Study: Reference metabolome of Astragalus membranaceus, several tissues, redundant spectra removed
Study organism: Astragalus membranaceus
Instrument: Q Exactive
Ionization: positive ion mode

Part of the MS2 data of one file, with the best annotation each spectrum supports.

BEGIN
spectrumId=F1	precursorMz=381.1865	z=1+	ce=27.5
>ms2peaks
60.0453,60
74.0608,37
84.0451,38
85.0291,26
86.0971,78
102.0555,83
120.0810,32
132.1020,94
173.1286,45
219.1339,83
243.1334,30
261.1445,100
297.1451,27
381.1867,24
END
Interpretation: Ion C15H29N2O9+, likely [M+H]+ of C15H28N2O9; structure open.
Peak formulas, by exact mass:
m/z 60.0453 C2H6NO+
m/z 74.0608 C3H8NO+
m/z 84.0451 C4H6NO+
m/z 85.0291 C4H5O2+
m/z 86.0971 C5H12N+
m/z 102.0555 C4H8NO2+
m/z 120.0810 C8H10N+
m/z 132.1020 C6H14NO2+
m/z 173.1286 C8H17N2O2+
m/z 219.1339 C9H19N2O4+ (loss of C6H10O5)
m/z 243.1334 C11H19N2O4+ (loss of C4H10O5)
m/z 261.1445 C11H21N2O5+ (loss of C4H8O4)
m/z 297.1451 C14H21N2O5+ (loss of CH8O4)
m/z 381.1867 C15H29N2O9+ (precursor)

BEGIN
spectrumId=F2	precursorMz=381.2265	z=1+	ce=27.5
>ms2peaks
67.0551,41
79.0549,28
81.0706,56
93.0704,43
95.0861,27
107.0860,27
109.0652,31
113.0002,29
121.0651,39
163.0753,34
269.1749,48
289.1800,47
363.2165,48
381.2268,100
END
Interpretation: Best ion formula, uncertain: C21H33O6+.
Peak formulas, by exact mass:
m/z 67.0551 C5H7+
m/z 79.0549 C6H7+
m/z 81.0706 C6H9+
m/z 93.0704 C7H9+
m/z 95.0861 C7H11+
m/z 107.0860 C8H11+
m/z 109.0652 C7H9O+
m/z 121.0651 C8H9O+
m/z 163.0753 C10H11O2+
m/z 269.1749 C15H25O4+ (loss of C6H8O2)
m/z 289.1800 C18H25O3+ (loss of C3H8O3)
m/z 363.2165 C21H31O5+ (loss of H2O)
m/z 381.2268 C21H33O6+ (precursor)

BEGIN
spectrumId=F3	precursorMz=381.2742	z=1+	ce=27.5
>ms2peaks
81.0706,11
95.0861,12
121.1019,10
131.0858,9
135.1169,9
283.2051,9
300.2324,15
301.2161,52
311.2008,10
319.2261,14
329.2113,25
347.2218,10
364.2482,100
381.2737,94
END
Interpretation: Ion formula C21H37N2O4+; adduct and structure open.
Peak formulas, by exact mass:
m/z 81.0706 C6H9+
m/z 95.0861 C7H11+
m/z 121.1019 C9H13+
m/z 131.0858 C10H11+
m/z 135.1169 C10H15+
m/z 283.2051 C20H27O+ (loss of CH10N2O3)
m/z 300.2324 C20H30NO+ (loss of CH7NO3)
m/z 301.2161 C20H29O2+ (loss of CH8N2O2)
m/z 364.2482 C21H34NO4+ (loss of NH3)
m/z 381.2737 C21H37N2O4+ (precursor)

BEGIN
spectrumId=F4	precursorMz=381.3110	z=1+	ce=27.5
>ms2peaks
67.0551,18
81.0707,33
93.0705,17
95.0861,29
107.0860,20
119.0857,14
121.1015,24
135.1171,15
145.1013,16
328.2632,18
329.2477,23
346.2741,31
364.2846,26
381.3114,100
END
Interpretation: Ion formula C22H41N2O3+; adduct and structure open.
Peak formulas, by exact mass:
m/z 67.0551 C5H7+
m/z 81.0707 C6H9+
m/z 93.0705 C7H9+
m/z 95.0861 C7H11+
m/z 107.0860 C8H11+
m/z 119.0857 C9H11+
m/z 121.1015 C9H13+
m/z 135.1171 C10H15+
m/z 145.1013 C11H13+
m/z 328.2632 C22H34NO+ (loss of 2 H2O + NH3)
m/z 346.2741 C22H36NO2+ (loss of H2O + NH3)
m/z 364.2846 C22H38NO3+ (loss of NH3)
m/z 381.3114 C22H41N2O3+ (precursor)

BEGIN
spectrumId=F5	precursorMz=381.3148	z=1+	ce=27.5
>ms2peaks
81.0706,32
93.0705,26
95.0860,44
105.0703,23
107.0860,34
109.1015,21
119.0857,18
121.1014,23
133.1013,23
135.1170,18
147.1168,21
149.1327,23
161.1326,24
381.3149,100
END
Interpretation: Best ion formula, uncertain: C27H41O+.
Peak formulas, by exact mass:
m/z 81.0706 C6H9+
m/z 93.0705 C7H9+
m/z 95.0860 C7H11+
m/z 105.0703 C8H9+
m/z 107.0860 C8H11+
m/z 109.1015 C8H13+
m/z 119.0857 C9H11+
m/z 121.1014 C9H13+
m/z 133.1013 C10H13+
m/z 135.1170 C10H15+
m/z 147.1168 C11H15+
m/z 149.1327 C11H17+
m/z 161.1326 C12H17+
m/z 381.3149 C27H41O+ (precursor)
